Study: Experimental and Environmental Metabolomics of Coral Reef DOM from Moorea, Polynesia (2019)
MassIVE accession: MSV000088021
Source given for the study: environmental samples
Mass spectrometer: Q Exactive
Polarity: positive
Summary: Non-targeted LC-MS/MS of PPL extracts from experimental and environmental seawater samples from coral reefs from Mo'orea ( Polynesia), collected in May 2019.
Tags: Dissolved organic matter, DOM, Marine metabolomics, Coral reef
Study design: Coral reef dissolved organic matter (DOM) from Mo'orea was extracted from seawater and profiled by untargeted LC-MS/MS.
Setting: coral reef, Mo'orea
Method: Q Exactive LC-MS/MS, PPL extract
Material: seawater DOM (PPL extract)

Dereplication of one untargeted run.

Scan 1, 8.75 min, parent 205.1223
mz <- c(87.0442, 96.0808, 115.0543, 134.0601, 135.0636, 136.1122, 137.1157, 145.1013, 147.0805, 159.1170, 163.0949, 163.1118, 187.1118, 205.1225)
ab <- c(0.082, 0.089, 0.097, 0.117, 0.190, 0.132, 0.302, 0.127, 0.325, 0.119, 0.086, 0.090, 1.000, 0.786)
annotation <- c("C4H7O2+", NA, "C9H7+ (C4H10O2 lost)", NA, NA, NA, NA, "C11H13+ (C2H4O2 lost)", "C10H11O+ (C3H6O lost)", "C12H15+ (CH2O2 lost)", NA, "C11H15O+ (C2H2O lost)", "C13H15O+ (H2O lost)", "precursor")
Call: Composition C13H17O2+; not identified further.
Ranked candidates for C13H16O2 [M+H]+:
- 2,6,8a-trimethyl-5,8-dihydro-4aH-naphthalene-1,4-dione, CC1=CCC2(C)C(=O)C(C)=CC(=O)C2C1 (0.04)
- 4-(3-oxo-1-butynyl)-3,5,5-trimethylcyclohex-2-en-1-one, CC(=O)C#CC1C(C)=CC(=O)CC1(C)C (0.04)
- 5-acetyl-4a-methyl-3,4,5,6-tetrahydronaphthalen-2-one, CC(=O)C1CC=CC2=CC(=O)CCC21C (0.03)
- other (0.89)

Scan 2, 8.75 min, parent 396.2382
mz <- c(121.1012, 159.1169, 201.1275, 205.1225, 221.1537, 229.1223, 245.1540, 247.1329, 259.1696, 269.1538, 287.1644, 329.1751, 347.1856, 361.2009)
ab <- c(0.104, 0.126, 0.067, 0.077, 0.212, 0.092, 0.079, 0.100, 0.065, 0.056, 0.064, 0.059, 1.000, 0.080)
annotation <- c("C9H13+", "C12H15+", "C14H17O+", "C13H17O2+", "C14H21O2+", NA, "C16H21O2+", "C15H19O3+", "C17H23O2+", "C18H21O2+", "C18H23O3+", "C20H25O4+ (CH9NO2 lost)", "C20H27O5+ (CH7NO lost)", "C21H29O5+ (H2O + NH3 lost)")
Call: C21H34NO6+; most likely C21H30O6 as [M+NH4]+. No structure assigned.

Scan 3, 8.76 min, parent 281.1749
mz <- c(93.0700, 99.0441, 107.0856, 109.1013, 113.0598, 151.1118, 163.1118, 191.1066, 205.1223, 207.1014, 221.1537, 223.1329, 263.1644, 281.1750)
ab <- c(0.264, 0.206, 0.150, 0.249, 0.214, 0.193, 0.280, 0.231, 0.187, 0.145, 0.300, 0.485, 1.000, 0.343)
annotation <- c("C7H9+", "C5H7O2+", "C8H11+", "C8H13+", "C6H9O2+", "C10H15O+", "C11H15O+", "C12H15O2+ (C4H10O2 lost)", "C13H17O2+ (C3H8O2 lost)", "C12H15O3+ (C4H10O lost)", "C14H21O2+ (C2H4O2 lost)", "C13H19O3+ (C3H6O lost)", "C16H23O3+ (H2O lost)", "precursor")
Call: C16H25O4+; most likely C16H24O4 as [M+H]+. No structure assigned.

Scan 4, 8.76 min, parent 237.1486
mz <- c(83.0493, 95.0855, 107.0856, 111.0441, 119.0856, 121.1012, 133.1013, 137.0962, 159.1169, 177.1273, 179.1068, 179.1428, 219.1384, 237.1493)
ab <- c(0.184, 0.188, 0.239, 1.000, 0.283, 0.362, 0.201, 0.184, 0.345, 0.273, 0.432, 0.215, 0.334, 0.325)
annotation <- c("C5H7O+", "C7H11+", "C8H11+", "C6H7O2+", "C9H11+", "C9H13+", "C10H13+", "C9H13O+", "C12H15+ (C2H6O3 lost)", "C12H17O+ (C2H4O2 lost)", "C11H15O2+ (C3H6O lost)", "C12H19O+ (C2H2O2 lost)", "C14H19O2+ (H2O lost)", "precursor")
Call: C14H21O3+; most likely C14H20O3 as [M+H]+. No structure assigned.

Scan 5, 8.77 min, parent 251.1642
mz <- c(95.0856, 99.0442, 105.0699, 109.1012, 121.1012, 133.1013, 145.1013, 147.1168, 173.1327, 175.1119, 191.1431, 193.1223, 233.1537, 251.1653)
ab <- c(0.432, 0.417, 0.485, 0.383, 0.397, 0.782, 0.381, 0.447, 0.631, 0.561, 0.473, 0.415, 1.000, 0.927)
annotation <- c("C7H11+", "C5H7O2+", "C8H9+", "C8H13+", "C9H13+", "C10H13+", "C11H13+", "C11H15+", "C13H17+ (C2H6O3 lost)", "C12H15O+ (C3H8O2 lost)", "C13H19O+ (C2H4O2 lost)", "C12H17O2+ (C3H6O lost)", "C15H21O2+ (H2O lost)", "precursor")
Call: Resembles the [M+H-H2O]+ spectrum of Walleminone (C=C1CC(O)C(O)C(C)C(=O)CC2C1CC2(C)C, m/z 235.1693); the precursor differs by +O. Ion formula C15H23O3+. Likely change: an extra oxygen (hydroxylated or oxidized form). The scaffold is a hypothesis.

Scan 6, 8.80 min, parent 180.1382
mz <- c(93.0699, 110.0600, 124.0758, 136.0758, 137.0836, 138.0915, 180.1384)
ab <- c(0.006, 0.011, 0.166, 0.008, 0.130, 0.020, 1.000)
annotation <- c(NA, "C6H8NO+ (C5H10 lost)", "C7H10NO+ (C4H8 lost)", "C8H10NO+ (C3H8 lost)", "C8H11NO+•", "C8H12NO+ (C3H6 lost)", "precursor")
Call: Composition C11H18NO+; not identified further.

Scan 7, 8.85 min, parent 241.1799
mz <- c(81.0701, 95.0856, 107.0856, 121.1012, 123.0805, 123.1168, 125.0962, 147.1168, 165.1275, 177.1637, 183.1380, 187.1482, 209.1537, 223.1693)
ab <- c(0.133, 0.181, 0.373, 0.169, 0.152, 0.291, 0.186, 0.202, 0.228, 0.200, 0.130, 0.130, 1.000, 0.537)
annotation <- c("C6H9+", "C7H11+", "C8H11+", "C9H13+", "C8H11O+", "C9H15+", "C8H13O+", "C11H15+ (C3H10O3 lost)", "C11H17O+ (C3H8O2 lost)", "C13H21+ (CH2O2 + H2O lost)", "C11H19O2+ (C3H6O lost)", "C14H19+ (3 H2O lost)", "C13H21O2+ (CH4O lost)", "C14H23O2+ (H2O lost)")
Call: C14H25O3+; most likely C14H24O3 as [M+H]+. No structure assigned.

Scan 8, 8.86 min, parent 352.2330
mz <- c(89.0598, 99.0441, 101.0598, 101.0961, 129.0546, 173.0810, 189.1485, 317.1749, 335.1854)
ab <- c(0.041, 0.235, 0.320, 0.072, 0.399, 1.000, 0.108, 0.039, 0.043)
annotation <- c("C4H9O2+", "C5H7O2+", "C5H9O2+", "C6H13O+", "C6H9O3+", "C8H13O4+", "C10H21O3+", NA, NA)
Call: C16H34NO7+; most likely C16H30O7 as [M+NH4]+. No structure assigned.
Ranked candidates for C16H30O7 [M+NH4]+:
- CCCCOCCOCCOCCOC(=O)CCCC(=O)OC (in silico) (0.18)
- other (0.82)

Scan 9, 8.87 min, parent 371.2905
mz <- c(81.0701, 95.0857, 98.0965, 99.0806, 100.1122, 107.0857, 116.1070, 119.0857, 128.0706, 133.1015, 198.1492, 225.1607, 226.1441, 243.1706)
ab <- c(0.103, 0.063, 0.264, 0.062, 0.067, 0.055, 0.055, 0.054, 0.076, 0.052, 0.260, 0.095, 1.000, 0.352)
annotation <- c("C6H9+", "C7H11+", "C6H12N+", "C6H11O+", "C6H14N+", "C8H11+", "C6H14NO+", "C9H11+", "C6H10NO2+", "C10H13+", "C11H20NO2+", "C12H21N2O2+", "C12H20NO3+", "C12H23N2O3+")
Call: Composition C20H39N2O4+; not identified further.

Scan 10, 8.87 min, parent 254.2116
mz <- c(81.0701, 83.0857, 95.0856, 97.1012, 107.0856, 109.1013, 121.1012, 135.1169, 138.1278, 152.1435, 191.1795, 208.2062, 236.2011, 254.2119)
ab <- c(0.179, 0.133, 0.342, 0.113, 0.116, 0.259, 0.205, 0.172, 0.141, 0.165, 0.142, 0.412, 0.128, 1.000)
annotation <- c("C6H9+", "C6H11+", "C7H11+", "C7H13+", "C8H11+", "C8H13+", "C9H13+", "C10H15+", "C9H16N+", "C10H18N+", "C14H23+ (CH5NO2 lost)", "C14H26N+ (CH2O2 lost)", "C15H26NO+ (H2O lost)", "precursor")
Call: Composition C15H28NO2+; not identified further.

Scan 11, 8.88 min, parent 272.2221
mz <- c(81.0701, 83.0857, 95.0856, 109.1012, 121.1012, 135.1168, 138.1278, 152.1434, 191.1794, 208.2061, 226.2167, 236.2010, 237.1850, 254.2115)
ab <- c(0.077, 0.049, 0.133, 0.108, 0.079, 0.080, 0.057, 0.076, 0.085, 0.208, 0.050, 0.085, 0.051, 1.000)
annotation <- c("C6H9+", "C6H11+", "C7H11+", "C8H13+", "C9H13+", "C10H15+", "C9H16N+", "C10H18N+", "C14H23+ (CH7NO3 lost)", "C14H26N+ (CH2O2 + H2O lost)", "C14H28NO+ (CH2O2 lost)", "C15H26NO+ (2 H2O lost)", "C15H25O2+ (H2O + NH3 lost)", "C15H28NO2+ (H2O lost)")
Call: C15H30NO3+; most likely C15H29NO3 as [M+H]+. No structure assigned.
Ranked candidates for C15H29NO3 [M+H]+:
- 15-amino-15-oxopentadecanoic acid, NC(=O)CCCCCCCCCCCCCC(=O)O (in silico) (0.16)
- other (0.84)

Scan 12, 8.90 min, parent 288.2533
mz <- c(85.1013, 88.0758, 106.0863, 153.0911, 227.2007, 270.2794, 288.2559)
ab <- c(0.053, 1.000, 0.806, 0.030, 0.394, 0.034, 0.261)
annotation <- c("C6H13+", "C4H10NO+", "C4H12NO2+", NA, "C14H27O2+ (C2H7NO lost)", NA, "precursor")
Call: Lauryl diethanolamide, C16H33NO3, [M+H]+, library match (level 2). SMILES CCCCCCCCCCCC(=O)N(CCO)CCO Chain isomers are possible. Compound class: Fatty Acyls.

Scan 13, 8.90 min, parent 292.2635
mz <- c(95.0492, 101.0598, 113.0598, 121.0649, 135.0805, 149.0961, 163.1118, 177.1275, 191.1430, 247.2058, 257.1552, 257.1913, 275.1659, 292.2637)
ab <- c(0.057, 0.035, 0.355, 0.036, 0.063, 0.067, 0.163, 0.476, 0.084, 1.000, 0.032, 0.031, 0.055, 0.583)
annotation <- c("C6H7O+", NA, NA, NA, "C9H11O+", "C10H13O+", "C11H15O+", "C12H17O+", "C13H19O+", "C17H27O+ (C2H7N lost)", NA, NA, NA, "precursor")
Call: Composition C19H34NO+; not identified further. Class: Benzene and substituted derivatives.

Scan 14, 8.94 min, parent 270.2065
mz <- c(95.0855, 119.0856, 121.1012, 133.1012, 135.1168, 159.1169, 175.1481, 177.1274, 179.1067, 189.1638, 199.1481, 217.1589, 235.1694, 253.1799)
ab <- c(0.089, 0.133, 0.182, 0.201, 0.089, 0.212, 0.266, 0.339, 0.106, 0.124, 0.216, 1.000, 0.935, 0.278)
annotation <- c("C7H11+", "C9H11+", "C9H13+", "C10H13+", "C10H15+", "C12H15+", "C13H19+ (C2H9NO3 lost)", "C12H17O+ (C3H11NO2 lost)", NA, "C14H21+ (CH7NO3 lost)", "C15H19+ (H9NO3 lost)", "C15H21O+ (2 H2O + NH3 lost)", "C15H23O2+ (H2O + NH3 lost)", "C15H25O3+ (NH3 lost)")
Call: C15H28NO3+; most likely C15H24O3 as [M+NH4]+. No structure assigned.

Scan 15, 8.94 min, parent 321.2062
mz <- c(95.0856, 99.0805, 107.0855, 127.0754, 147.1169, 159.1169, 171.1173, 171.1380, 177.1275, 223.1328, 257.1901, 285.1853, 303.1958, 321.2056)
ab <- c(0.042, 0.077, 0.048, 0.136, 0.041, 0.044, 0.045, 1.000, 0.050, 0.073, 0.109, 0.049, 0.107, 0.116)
annotation <- c("C7H11+", "C6H11O+", "C8H11+", "C7H11O2+", "C11H15+", "C12H15+", "C13H15+", "C10H19O2+", "C12H17O+", "C13H19O3+ (C6H10O lost)", "C18H25O+ (CH2O2 + H2O lost)", "C19H25O2+ (2 H2O lost)", "C19H27O3+ (H2O lost)", "precursor")
Call: Composition C19H29O4+; not identified further.

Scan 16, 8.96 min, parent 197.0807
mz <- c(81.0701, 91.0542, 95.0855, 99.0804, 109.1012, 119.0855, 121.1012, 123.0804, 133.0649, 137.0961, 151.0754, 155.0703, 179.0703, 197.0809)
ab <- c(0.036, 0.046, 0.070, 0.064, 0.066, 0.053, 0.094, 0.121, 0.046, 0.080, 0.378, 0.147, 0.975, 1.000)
annotation <- c(NA, "C7H7+", "C7H11+", "C6H11O+ (C4H2O3 lost)", "C8H13+ (C2O4 lost)", "C9H11+ (CH2O4 lost)", NA, "C8H11O+ (C2H2O3 lost)", "C9H9O+ (CH2O2 + H2O lost)", NA, "C9H11O2+ (CH2O2 lost)", "C8H11O3+ (C2H2O lost)", "C10H11O3+ (H2O lost)", "precursor")
Call: [M+H]+ of C10H12O4: Xanthoxylin, COc1cc(O)c(C(C)=O)c(OC)c1, or an isomer much like it.
Ranked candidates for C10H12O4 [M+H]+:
- Xanthoxylin, COc1cc(O)c(C(C)=O)c(OC)c1 (0.10)
- other (0.90)

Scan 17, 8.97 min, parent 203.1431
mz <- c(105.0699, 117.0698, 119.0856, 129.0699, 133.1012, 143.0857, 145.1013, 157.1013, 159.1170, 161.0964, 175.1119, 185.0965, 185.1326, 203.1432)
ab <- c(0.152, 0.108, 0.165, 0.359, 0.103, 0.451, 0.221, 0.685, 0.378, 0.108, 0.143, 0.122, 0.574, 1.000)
annotation <- c("C8H9+ (C6H10O lost)", "C9H9+ (C5H10O lost)", "C9H11+ (C5H8O lost)", "C10H9+ (C4H10O lost)", "C10H13+ (C4H6O lost)", "C11H11+ (C3H8O lost)", "C11H13+ (C3H6O lost)", "C12H13+ (C2H6O lost)", "C12H15+ (C2H4O lost)", "C11H13O+ (C3H6 lost)", "C12H15O+ (C2H4 lost)", NA, "C14H17+ (H2O lost)", "precursor")
Call: Composition C14H19O+; not identified further.

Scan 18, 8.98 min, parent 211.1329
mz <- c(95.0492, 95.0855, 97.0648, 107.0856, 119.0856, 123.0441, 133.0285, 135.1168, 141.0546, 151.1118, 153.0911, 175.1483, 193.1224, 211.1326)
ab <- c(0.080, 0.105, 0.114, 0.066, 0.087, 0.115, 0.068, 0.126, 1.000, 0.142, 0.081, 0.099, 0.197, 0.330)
annotation <- c("C6H7O+", "C7H11+", "C6H9O+", "C8H11+", "C9H11+ (C3H8O3 lost)", "C7H7O2+ (C5H12O lost)", NA, "C10H15+ (C2H4O3 lost)", "C7H9O3+ (C5H10 lost)", "C10H15O+ (C2H4O2 lost)", "C9H13O2+ (C3H6O lost)", NA, "C12H17O2+ (H2O lost)", "precursor")
Call: Composition C12H19O3+; not identified further.

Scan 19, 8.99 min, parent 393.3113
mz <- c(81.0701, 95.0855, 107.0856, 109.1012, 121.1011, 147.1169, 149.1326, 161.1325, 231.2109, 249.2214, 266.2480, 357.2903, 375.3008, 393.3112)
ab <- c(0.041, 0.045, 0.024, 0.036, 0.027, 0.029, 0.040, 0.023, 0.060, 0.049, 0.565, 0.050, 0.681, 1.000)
annotation <- c("C6H9+", "C7H11+", NA, "C8H13+", NA, "C11H15+", "C11H17+", NA, "C17H27+", "C17H29O+", "C17H32NO+", "C23H37N2O+ (2 H2O lost)", "C23H39N2O2+ (H2O lost)", "precursor")
Call: Composition C23H41N2O3+; not identified further.

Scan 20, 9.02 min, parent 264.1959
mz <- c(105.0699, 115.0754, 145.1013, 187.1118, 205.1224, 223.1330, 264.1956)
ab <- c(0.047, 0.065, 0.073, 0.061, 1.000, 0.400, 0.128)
annotation <- c("C8H9+", "C6H11O2+", "C11H13+", "C13H15O+ (C3H11NO lost)", "C13H17O2+ (C3H9N lost)", NA, "precursor")
Call: Composition C16H26NO2+; not identified further.

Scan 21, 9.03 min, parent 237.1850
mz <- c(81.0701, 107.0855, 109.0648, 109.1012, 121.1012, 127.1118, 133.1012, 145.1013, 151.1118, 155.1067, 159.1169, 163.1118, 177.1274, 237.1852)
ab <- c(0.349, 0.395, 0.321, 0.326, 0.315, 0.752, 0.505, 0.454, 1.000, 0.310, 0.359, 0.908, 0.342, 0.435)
annotation <- c("C6H9+", "C8H11+", "C7H9O+", "C8H13+", "C9H13+", "C8H15O+", "C10H13+", NA, "C10H15O+ (C5H10O lost)", "C9H15O2+ (C6H10 lost)", "C12H15+ (C3H10O2 lost)", "C11H15O+ (C4H10O lost)", "C12H17O+ (C3H8O lost)", "precursor")
Call: Composition C15H25O2+; not identified further.

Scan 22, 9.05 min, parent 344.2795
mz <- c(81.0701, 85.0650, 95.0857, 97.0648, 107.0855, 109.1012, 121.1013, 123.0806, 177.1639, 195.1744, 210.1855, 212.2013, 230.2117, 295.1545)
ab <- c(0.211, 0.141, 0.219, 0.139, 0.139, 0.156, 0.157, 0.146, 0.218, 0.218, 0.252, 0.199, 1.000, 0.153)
annotation <- c("C6H9+", "C5H9O+", "C7H11+", "C6H9O+", "C8H11+", "C8H13+", "C9H13+", "C8H11O+", "C13H21+", "C13H23O+", "C13H24NO+", "C13H26NO+", "C13H28NO2+", NA)
Call: Composition C19H38NO4+; not identified further.

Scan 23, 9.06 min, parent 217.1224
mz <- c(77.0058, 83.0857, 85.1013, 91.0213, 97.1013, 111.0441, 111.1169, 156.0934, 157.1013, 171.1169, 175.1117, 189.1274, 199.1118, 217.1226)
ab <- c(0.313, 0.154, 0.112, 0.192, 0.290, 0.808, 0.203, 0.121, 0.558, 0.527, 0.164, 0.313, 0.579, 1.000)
annotation <- c(NA, "C6H11+", "C6H13+", NA, "C7H13+", "C6H7O2+", NA, "C12H12+•", "C12H13+ (C2H4O2 lost)", "C13H15+ (CH2O2 lost)", "C12H15O+ (C2H2O lost)", "C13H17O+ (CO lost)", "C14H15O+ (H2O lost)", "precursor")
Call: Composition C14H17O2+; not identified further.

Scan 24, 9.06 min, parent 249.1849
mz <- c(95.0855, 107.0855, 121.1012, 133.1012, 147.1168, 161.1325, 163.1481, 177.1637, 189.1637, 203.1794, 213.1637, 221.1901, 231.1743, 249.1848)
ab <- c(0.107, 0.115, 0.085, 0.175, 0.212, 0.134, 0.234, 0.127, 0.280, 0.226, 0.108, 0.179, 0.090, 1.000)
annotation <- c("C7H11+", "C8H11+", "C9H13+", "C10H13+", "C11H15+", "C12H17+ (C4H8O2 lost)", "C12H19+ (C4H6O2 lost)", "C13H21+ (C3H4O2 lost)", "C14H21+ (C2H4O2 lost)", "C15H23+ (CH2O2 lost)", "C16H21+ (2 H2O lost)", "C15H25O+ (CO lost)", "C16H23O+ (H2O lost)", "precursor")
Call: Composition C16H25O2+; not identified further.

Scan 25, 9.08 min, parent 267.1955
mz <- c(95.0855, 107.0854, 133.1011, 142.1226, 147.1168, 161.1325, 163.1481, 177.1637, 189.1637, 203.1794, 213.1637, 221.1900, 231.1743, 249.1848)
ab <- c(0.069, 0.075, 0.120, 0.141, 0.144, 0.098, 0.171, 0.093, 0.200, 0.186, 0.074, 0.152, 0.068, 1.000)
annotation <- c("C7H11+", "C8H11+", "C10H13+", NA, "C11H15+", "C12H17+", "C12H19+", "C13H21+ (C3H6O3 lost)", "C14H21+ (C2H6O3 lost)", "C15H23+ (CH2O2 + H2O lost)", "C16H21+ (3 H2O lost)", "C15H25O+ (CH2O2 lost)", "C16H23O+ (2 H2O lost)", "C16H25O2+ (H2O lost)")
Call: C16H27O3+; most likely C16H26O3 as [M+H]+. No structure assigned.

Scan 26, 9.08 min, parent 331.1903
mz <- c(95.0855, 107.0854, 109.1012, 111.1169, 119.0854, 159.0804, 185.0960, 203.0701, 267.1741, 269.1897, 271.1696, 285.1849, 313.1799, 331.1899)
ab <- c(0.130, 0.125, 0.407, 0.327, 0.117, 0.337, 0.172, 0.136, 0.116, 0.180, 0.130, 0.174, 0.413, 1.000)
annotation <- c("C7H11+", "C8H11+", "C8H13+", "C8H15+", "C9H11+", "C11H11O+", "C13H13O+", "C12H11O3+", "C19H23O+ (CH2O2 + H2O lost)", "C19H25O+ (CH2O3 lost)", "C18H23O2+ (C2H4O2 lost)", "C19H25O2+ (CH2O2 lost)", "C20H25O3+ (H2O lost)", "precursor")
Call: Composition C20H27O4+; not identified further.

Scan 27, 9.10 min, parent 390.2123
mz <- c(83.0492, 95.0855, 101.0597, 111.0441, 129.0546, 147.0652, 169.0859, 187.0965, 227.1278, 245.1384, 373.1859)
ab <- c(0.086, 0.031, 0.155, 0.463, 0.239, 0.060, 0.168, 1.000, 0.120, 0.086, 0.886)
annotation <- c("C5H7O+", NA, "C5H9O2+", "C6H7O2+", "C6H9O3+", "C6H11O4+", "C9H13O3+", "C9H15O4+", "C12H19O4+", "C12H21O5+", "C18H29O8+ (NH3 lost)")
Call: Composition C18H32NO8+; not identified further. Class: Carboxylic acids and derivatives.

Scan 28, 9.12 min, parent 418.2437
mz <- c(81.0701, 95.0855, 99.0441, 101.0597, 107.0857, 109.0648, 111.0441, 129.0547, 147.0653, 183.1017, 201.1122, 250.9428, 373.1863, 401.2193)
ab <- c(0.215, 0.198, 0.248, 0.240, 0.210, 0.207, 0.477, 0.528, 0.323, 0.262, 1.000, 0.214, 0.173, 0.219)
annotation <- c("C6H9+", "C7H11+", "C5H7O2+", "C5H9O2+", "C8H11+", "C7H9O+", "C6H7O2+", "C6H9O3+", "C6H11O4+", "C10H15O3+", "C10H17O4+", NA, "C18H29O8+ (C2H7N lost)", NA)
Call: Composition C20H36NO8+; not identified further.

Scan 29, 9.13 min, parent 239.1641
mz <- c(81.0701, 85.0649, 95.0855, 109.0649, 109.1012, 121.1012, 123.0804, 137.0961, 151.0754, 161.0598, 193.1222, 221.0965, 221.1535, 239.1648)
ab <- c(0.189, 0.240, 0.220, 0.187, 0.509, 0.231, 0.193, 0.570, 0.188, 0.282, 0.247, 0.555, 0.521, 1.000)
annotation <- c("C6H9+", "C5H9O+", "C7H11+", "C7H9O+", "C8H13+", "C9H13+", "C8H11O+", "C9H13O+", "C9H11O2+ (C5H12O lost)", NA, "C12H17O2+ (C2H6O lost)", NA, "C14H21O2+ (H2O lost)", "precursor")
Call: C14H23O3+; most likely C14H22O3 as [M+H]+. No structure assigned.

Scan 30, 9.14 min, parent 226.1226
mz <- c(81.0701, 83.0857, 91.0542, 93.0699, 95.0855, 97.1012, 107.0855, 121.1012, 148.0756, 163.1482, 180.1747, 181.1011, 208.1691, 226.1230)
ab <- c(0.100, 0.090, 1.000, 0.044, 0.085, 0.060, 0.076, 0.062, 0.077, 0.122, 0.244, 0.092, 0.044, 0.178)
annotation <- c("C6H9+", "C6H11+", "C7H7+", "C7H9+", "C7H11+", NA, "C8H11+", "C9H13+", "C9H10NO+ (C6H6 lost)", NA, NA, "C14H13+ (CH3NO lost)", NA, "precursor")
Call: Composition C15H16NO+; not identified further.
